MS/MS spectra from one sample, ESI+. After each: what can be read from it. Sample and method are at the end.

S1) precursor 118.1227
TOP (50-100%): 72.0812 [C4H10N+]	59.0731	58.0654 [C3H8N+]	44.0501 [C2H6N+] | HIGH (15-50%): 100.1117 [C6H14N+]	74.0965 [C4H12N+]	45.0343 [C2H5O+] | MID (4-15%): 118.1236 [C6H16NO+ (precursor)]	91.0543	76.9325	73.9366	72.9363	55.9346	46.0654 [C2H8N+]
Interpretation: Level 3: C6H15NO | [M+H]+ | N,N-Diethylethanolamine or isomer | CCN(CC)CCO. Class: Organic nitrogen compounds / Organonitrogen compounds.

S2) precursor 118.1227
TOP (50-100%): 100.1116 [C6H14N+]	72.0807 [C4H10N+]	59.0735	58.0657 [C3H8N+]	45.0343 [C2H5O+]	44.0502 [C2H6N+] | HIGH (15-50%): 74.0965 [C4H12N+] | MID (4-15%): 118.1241	91.0520	85.9370	72.9372	55.9342	46.0658 [C2H8N+]	42.0354
Interpretation: Formula C6H15NO, ion [M+H]+. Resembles N,N-Diethylethanolamine (CCN(CC)CCO) but not peak for peak; possibly an isomer. (Organic nitrogen compounds > Organonitrogen compounds).

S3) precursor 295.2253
TOP (50-100%): 121.1012 [C9H13+]	109.1000 [C8H13+]	107.0848 [C8H11+]	95.0855 [C7H11+]	93.0693 [C7H9+]	83.0855 [C6H11+]	81.0694 [C6H9+]	69.0713	57.0711 | HIGH (15-50%): 295.2258 [C18H31O3+ (precursor)]	135.1160 [C10H15+]	109.0630	67.0550 [C5H7+]	55.0197
Interpretation: Ion formula C18H31O3+; adduct and structure open. Estimated probability 1.00.

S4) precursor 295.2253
TOP (50-100%): 97.1001 [C7H13+]	95.0862 [C7H11+]	93.0703 [C7H9+]	83.0855 [C6H11+]	81.0697 [C6H9+]	69.0701 [C5H9+]	67.0544 [C5H7+] | HIGH (15-50%): 253.0886	147.1173 [C11H15+]	121.1000 [C9H13+]	107.0857 [C8H11+]	57.0704 [C4H9+]	57.0348	55.0540 [C4H7+]
Interpretation: Ion formula C18H31O3+; adduct and structure open. Estimated probability 1.00.

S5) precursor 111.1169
TOP (50-100%): 41.0391 [C3H5+] | HIGH (15-50%): 69.0700 [C5H9+]	55.0546 [C4H7+] | MID (4-15%): 77.0377	43.0555
Interpretation: Ion formula C8H15+; adduct and structure open. Estimated probability 1.00.

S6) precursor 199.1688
TOP (50-100%): 69.0703 [C5H9+] | HIGH (15-50%): 55.0545 [C4H7+]	43.0551 [C3H7+] | MID (4-15%): 111.1171 [C8H15+]	81.0695 [C6H9+]	41.0394 [C3H5+]
Interpretation: Ion formula C12H23O2+; adduct and structure open. Estimated probability 1.00.
Chance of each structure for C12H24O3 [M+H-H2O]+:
  CC(C)C(=O)OCC(C)(C)C(O)C(C)C, p=11%
  other, p=89%

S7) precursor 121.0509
TOP (50-100%): 121.0506 [C5H5N4+ (precursor)]	94.0401 [C4H4N3+] | HIGH (15-50%): 67.0294 [C3H3N2+] | MID (4-15%): 77.0387	52.0187 [C3H2N+]	43.0301
Interpretation: Putatively Purine (C5H4N4, [M+H]+): c1ncc2nc[nH]c2n1.

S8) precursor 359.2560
TOP (50-100%): 95.0856 [C7H11+]	93.0707 [C7H9+]	91.0543 [C7H7+]	81.0702 [C6H9+]	79.0544 [C6H7+]	67.0547 [C5H7+] | HIGH (15-50%): 145.1008 [C11H13+]	133.1000 [C10H13+]	131.0856 [C10H11+]	129.0529	119.0853 [C9H11+]	117.0699 [C9H9+]	105.0704 [C8H9+]	57.0339 [C3H5O+]
Interpretation: Ion formula C23H35O3+; adduct and structure open. Estimated probability 1.00.

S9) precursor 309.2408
TOP (50-100%): 277.2153	149.1315 [C11H17+]	135.1165 [C10H15+]	121.1011 [C9H13+]	95.0856 [C7H11+]	93.0698 [C7H9+]	81.0701 [C6H9+]	67.0544 [C5H7+] | HIGH (15-50%): 259.2034	109.1014 [C8H13+]	107.0857 [C8H11+]	97.1007 [C7H13+]	83.0856 [C6H11+]	69.0699 [C5H9+]
Interpretation: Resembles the [M+H]+ spectrum of FA 20:3 (m/z 307.2632); the precursor differs by +O -CH2. Ion C19H33O3+, neutral C19H32O3. The scaffold is a hypothesis.

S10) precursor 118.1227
TOP (50-100%): 58.0657 [C3H8N+]	44.0504 [C2H6N+] | HIGH (15-50%): 118.1236 [C6H16NO+ (precursor)]	100.1122 [C6H14N+]	74.0964 [C4H12N+]	72.0816 [C4H10N+]	59.0739	45.0344 [C2H5O+] | MID (4-15%): 72.9360	68.9354	55.9349	46.0660 [C2H8N+]
Interpretation: Formula C6H15NO, ion [M+H]+. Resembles N,N-Diethylethanolamine (CCN(CC)CCO) but not peak for peak; possibly an isomer.

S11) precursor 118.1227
TOP (50-100%): 100.1124 [C6H14N+]	72.0806 [C4H10N+]	59.0733	58.0662 [C3H8N+]	45.0342 [C2H5O+]	44.0501 [C2H6N+] | HIGH (15-50%): 118.1224 [C6H16NO+ (precursor)]	74.0966 [C4H12N+] | MID (4-15%): 90.0914	76.9323	72.9352	71.9292	42.0345
Interpretation: [M+H]+ of C6H15NO. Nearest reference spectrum N,N-Diethylethanolamine, CCN(CC)CCO; the fit is partial, so an isomer is as likely.

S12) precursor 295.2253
TOP (50-100%): 133.1006 [C10H13+]	121.1012 [C9H13+]	95.0855 [C7H11+]	93.0702 [C7H9+]	83.0861 [C6H11+]	81.0694 [C6H9+]	69.0695 [C5H9+]	67.0541 [C5H7+]	57.0699 [C4H9+] | HIGH (15-50%): 277.2144 [C18H29O2+]	147.1160 [C11H15+]	135.1157 [C10H15+]	119.0845 [C9H11+]	109.1007 [C8H13+]
Interpretation: Likely formula C18H30O3 ([M+H]+, ion C18H31O3+). Estimated probability 0.87.

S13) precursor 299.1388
TOP (50-100%): 299.1377 [C17H19N2O3+ (precursor)] | HIGH (15-50%): 271.1425 [C16H19N2O2+]	239.1161 [C15H15N2O+] | MID (4-15%): 284.1141 [C16H16N2O3+•]	257.1241	255.1475 [C16H19N2O+]	254.1161 [C16H16NO2+]	253.1329 [C16H17N2O+]	240.1232	225.1005 [C14H13N2O+]	212.1302 [C14H16N2+•]	95.0850 [C7H11+]	71.0874 | LOW (0-4%): 197.1062 [C13H13N2+]
Interpretation: Likely formula C17H18N2O3 ([M+H]+, ion C17H19N2O3+). Estimated probability 0.91.

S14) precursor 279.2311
TOP (50-100%): 99.0803 [C6H11O+]	95.0850 [C7H11+]	81.0697 [C6H9+]	71.0855 [C5H11+]	43.0546 [C3H7+] | HIGH (15-50%): 147.1166 [C11H15+]	121.1010 [C9H13+]	109.1010 [C8H13+]	107.0854 [C8H11+]	105.0699 [C8H9+]	93.0701 [C7H9+]	69.0697 [C5H9+]	67.0545 [C5H7+] | MID (4-15%): 91.0538 [C7H7+]
Interpretation: Ion formula C18H31O2+; adduct and structure open. Estimated probability 1.00.

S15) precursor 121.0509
TOP (50-100%): 121.0513 [C5H5N4+ (precursor)]	94.0403 [C4H4N3+] | HIGH (15-50%): 67.0294 [C3H3N2+] | MID (4-15%): 77.0390	65.0394	52.0191 [C3H2N+] | LOW (0-4%): 93.0688	55.0545
Interpretation: Purine, C5H4N4, [M+H]+, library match (level 2). SMILES c1ncc2nc[nH]c2n1.

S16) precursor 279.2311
TOP (50-100%): 95.0854 [C7H11+]	81.0699 [C6H9+]	71.0861 [C5H11+]	67.0550 [C5H7+]	43.0550 [C3H7+] | HIGH (15-50%): 147.1164 [C11H15+]	107.0851 [C8H11+]	105.0698 [C8H9+]	99.0805 [C6H11O+]	93.0697 [C7H9+]	91.0541 [C7H7+]	79.0548 [C6H7+]	69.0702 [C5H9+]	55.0546 [C4H7+]
Interpretation: Ion formula C18H31O2+; adduct and structure open. Estimated probability 1.00.

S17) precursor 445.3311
TOP (50-100%): 445.3288 [C28H45O4+ (precursor)] | HIGH (15-50%): 427.3181 [C28H43O3+]	409.3094 [C28H41O2+]	385.3093 [C26H41O2+] | MID (4-15%): 399.3237 [C27H43O2+]	391.2954	271.2057 [C19H27O+]	203.1761	185.1329 [C14H17+]	171.1149	119.0842 [C9H11+]	109.1016 [C8H13+]	95.0854 [C7H11+]	69.0698 [C5H9+]
Interpretation: Ion formula C28H45O4+; adduct and structure open. Estimated probability 0.97.

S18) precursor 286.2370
TOP (50-100%): 76.0396 [C2H6NO2+]	57.0704 [C4H9+] | HIGH (15-50%): 95.0851 [C7H11+]	71.0859 [C5H11+]	43.0546 | MID (4-15%): 109.1022 [C8H13+]	97.1008 [C7H13+]	85.1008 [C6H13+]	81.0703 [C6H9+]	69.0698 [C5H9+]	67.0541 [C5H7+]	55.0545 [C4H7+]
Interpretation: Level 2: Gly-C14:0 | C16H31NO3 | [M+H]+ | CCCCCCCCCCCCCC(=O)NCC(=O)O Chain isomers are possible. Compound class: Carboxylic acids and derivatives.

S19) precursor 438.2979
TOP (50-100%): 184.0723 [C5H15NO4P+] | HIGH (15-50%): 438.2965 [C21H45NO6P+ (precursor)]	104.1067 [C5H14NO+] | MID (4-15%): 86.0965 [C5H12N+]
Interpretation: Likely formula C21H44NO6P ([M+H]+, ion C21H45NO6P+). Likely class: Glycerophospholipids. Estimated probability 0.96.

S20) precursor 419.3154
TOP (50-100%): 95.0856 [C7H11+] | HIGH (15-50%): 401.3039 [C26H41O3+]	383.2929 [C26H39O2+]	373.3068 [C25H41O2+]	359.2922 [C24H39O2+]	305.2108 [C19H29O3+]	277.2154 [C18H29O2+]	121.1014 [C9H13+]	109.1010 [C8H13+] | MID (4-15%): 341.2821 [C24H37O+]	287.2007 [C19H27O2+]	263.1993 [C17H27O2+]	133.1027	107.0849 [C8H11+]
Interpretation: Ion formula C26H43O4+; adduct and structure open. Estimated probability 0.99.

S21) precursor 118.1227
TOP (50-100%): 72.0814 [C4H10N+]	58.0653 [C3H8N+]	44.0502 [C2H6N+] | HIGH (15-50%): 118.1224 [C6H16NO+ (precursor)]	100.1115 [C6H14N+]	74.0964 [C4H12N+]	59.0733	45.0344 [C2H5O+] | MID (4-15%): 91.0546	72.9358	67.9361	46.0655 [C2H8N+]
Interpretation: Formula C6H15NO, ion [M+H]+. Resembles N,N-Diethylethanolamine (C(CO)N(CC)CC) but not peak for peak; possibly an isomer. (Organic nitrogen compounds > Organonitrogen compounds).

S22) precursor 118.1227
TOP (50-100%): 72.0807 [C4H10N+]	59.0733	58.0658 [C3H8N+]	44.0504 [C2H6N+] | HIGH (15-50%): 118.1224 [C6H16NO+ (precursor)]	100.1122 [C6H14N+]	74.0966 [C4H12N+]	45.0340 [C2H5O+] | MID (4-15%): 91.0554	76.9336	72.9353	70.0649 [C4H8N+]	46.0653 [C2H8N+]	42.0340
Interpretation: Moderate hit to N,N-Diethylethanolamine, CCN(CC)CCO; C6H15NO as [M+H]+. The formula is firmer than the structure.

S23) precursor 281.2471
TOP (50-100%): 95.0849 [C7H11+]	81.0698 [C6H9+]	69.0696 [C5H9+]	55.0546 [C4H7+] | HIGH (15-50%): 133.1003 [C10H13+]	119.0852 [C9H11+]	107.0850 [C8H11+]	97.1005 [C7H13+]	93.0696 [C7H9+]	83.0856 [C6H11+]	67.0545 [C5H7+]	57.0699 [C4H9+] | MID (4-15%): 121.1003 [C9H13+]	43.0553
Interpretation: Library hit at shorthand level: FA 18:2 | C18H32O2 | [M+H]+.

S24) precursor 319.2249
TOP (50-100%): 319.2227 [C18H32NaO3+ (precursor)] | MID (4-15%): 255.8663	211.1453	203.1433	145.0997	143.0852 [C11H11+]	111.0805 [C7H11O+]	110.9631	93.0696 [C7H9+]	83.0847 [C6H11+]	83.0482 [C5H7O+]	81.0694 [C6H9+]	67.0541 [C5H7+]	57.0709 [C4H9+]
Interpretation: Ion formula C18H32NaO3+; adduct and structure open. This ion alone may not settle the call. Estimated probability 0.95.

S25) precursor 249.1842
TOP (50-100%): 121.1008 [C9H13+]	107.0858 [C8H11+]	95.0843 [C7H11+]	93.0695 [C7H9+] | HIGH (15-50%): 147.1158 [C11H15+]	133.0974	119.0854 [C9H11+]	105.0693 [C8H9+]	91.0520	81.0693 [C6H9+]	79.0538 [C6H7+]	67.0541 [C5H7+]	57.0697 [C4H9+]	55.0552 [C4H7+]
Interpretation: Ion formula C16H25O2+; adduct and structure open. Estimated probability 1.00.

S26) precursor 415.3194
TOP (50-100%): 271.2036 [C19H27O+]	253.1940 [C19H25+] | HIGH (15-50%): 397.3083 [C27H41O2+]	351.3038 [C26H39+]	159.1153 [C12H15+]	145.0999 [C11H13+]	133.1003 [C10H13+] | MID (4-15%): 173.1313 [C13H17+]	157.1005 [C12H13+]	151.1107 [C10H15O+]	147.1156 [C11H15+]	119.0848 [C9H11+]	109.1004 [C8H13+]	81.0694 [C6H9+]
Interpretation: Likely formula C27H42O3 ([M+H]+, ion C27H43O3+). Estimated probability 0.82.
Chance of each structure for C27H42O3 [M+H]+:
  Pseudodiosgenin, CC1=C(CCC(C)CO)OC2CC3C4CC=C5CC(O)CCC5(C)C4CCC3(C)C12, p=29%
  diosgenin, CC1CCC2(OC1)OC1CC3C4CC=C5CC(O)CCC5(C)C4CCC3(C)C1C2C, p=17%
  CC(C)CCCC1C(=O)OCC23CCC4C(CC=C5CC(O)CCC54C)C2CCC13, p=14%
  CC1CCC2(OC1)OC1CC3C4CC=C5CC(O)CCC5(C)C4CCC3C1(C)C2C, p=4%
  other, p=36%

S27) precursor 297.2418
TOP (50-100%): 183.1370 [C11H19O2+]	109.1009 [C8H13+]	95.0857 [C7H11+]	67.0542 [C5H7+] | HIGH (15-50%): 125.0959 [C8H13O+]	123.1158 [C9H15+]	121.1010 [C9H13+]	97.1002 [C7H13+]	83.0856 [C6H11+]	81.0698 [C6H9+]	69.0695 [C5H9+]	57.0696 [C4H9+]	57.0339 [C3H5O+]	55.0541 [C4H7+]
Interpretation: Ion formula C18H33O3+; adduct and structure open. Estimated probability 1.00.

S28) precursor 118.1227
TOP (50-100%): 44.0501 [C2H6N+] | HIGH (15-50%): 118.1219 [C6H16NO+ (precursor)]	100.1117 [C6H14N+]	74.0968 [C4H12N+]	72.0811 [C4H10N+]	59.0728	58.0657 [C3H8N+]	46.0659 [C2H8N+]	45.0342 [C2H5O+] | MID (4-15%): 90.0905	76.9333	72.9370	43.0423	42.0347
Interpretation: Level 3: C6H15NO | [M+H]+ | N,N-Diethylethanolamine or isomer | CCN(CC)CCO. (Organonitrogen compounds).

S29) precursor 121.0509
TOP (50-100%): 121.0509 [C5H5N4+ (precursor)]	94.0406 [C4H4N3+] | HIGH (15-50%): 67.0300 [C3H3N2+] | MID (4-15%): 79.0539	77.0395	52.0186 [C3H2N+]	43.0296 | LOW (0-4%): 102.9258	53.0385	40.0187 [C2H2N+]
Interpretation: Putatively Purine (C5H4N4, [M+H]+): c1ncc2nc[nH]c2n1. Belongs to Imidazopyrimidines.

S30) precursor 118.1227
TOP (50-100%): 72.0814 [C4H10N+]	59.0731	58.0653 [C3H8N+]	45.0340 [C2H5O+]	44.0504 [C2H6N+] | HIGH (15-50%): 118.1227 [C6H16NO+ (precursor)]	100.1120 [C6H14N+]	74.0967 [C4H12N+]	72.9359 | MID (4-15%): 116.1049	76.9329	67.9351	57.9312	53.9391
Interpretation: Formula C6H15NO, ion [M+H]+. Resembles N,N-Diethylethanolamine (CCN(CC)CCO) but not peak for peak; possibly an isomer. (Organic nitrogen compounds / Organonitrogen compounds).

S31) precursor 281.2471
TOP (50-100%): 95.0856 [C7H11+]	83.0854 [C6H11+]	69.0698 [C5H9+] | HIGH (15-50%): 161.1301	135.1176 [C10H15+]	133.0996	121.1000 [C9H13+]	109.1012 [C8H13+]	97.1014 [C7H13+]	93.0698 [C7H9+]	81.0695 [C6H9+]	71.0861 [C5H11+]	55.0549 [C4H7+]	43.0549 [C3H7+]
Interpretation: Ion formula C18H33O2+; adduct and structure open. Likely class: Fatty Acyls. Estimated probability 1.00.

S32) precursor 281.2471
TOP (50-100%): 95.0865 [C7H11+]	83.0860 [C6H11+]	69.0709 [C5H9+]	55.0544 [C4H7+] | HIGH (15-50%): 237.9904	111.1177 [C8H15+]	109.1013 [C8H13+]	105.0699 [C8H9+]	93.0711	81.0704 [C6H9+]	71.0856 [C5H11+]	67.0534 [C5H7+]	57.0705 [C4H9+]	43.0554
Interpretation: Ion formula C18H33O2+; adduct and structure open. Estimated probability 1.00.

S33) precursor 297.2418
TOP (50-100%): 99.0804 [C6H11O+]	71.0861 [C5H11+]	43.0549 [C3H7+] | HIGH (15-50%): 147.1166 [C11H15+]	107.0856 [C8H11+]	95.0847 [C7H11+]	83.0851 [C6H11+]	81.0699 [C6H9+]	57.0695 [C4H9+] | MID (4-15%): 165.1252	121.1015 [C9H13+]	109.1027	69.0697 [C5H9+]	67.0545 [C5H7+]
Interpretation: Likely formula C18H32O3 ([M+H]+, ion C18H33O3+). Likely class: Fatty Acyls. Estimated probability 0.80.

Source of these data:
Organism or sample type: Homo sapiens
MS platform: 6545 Q-TOF LC/MS
Project: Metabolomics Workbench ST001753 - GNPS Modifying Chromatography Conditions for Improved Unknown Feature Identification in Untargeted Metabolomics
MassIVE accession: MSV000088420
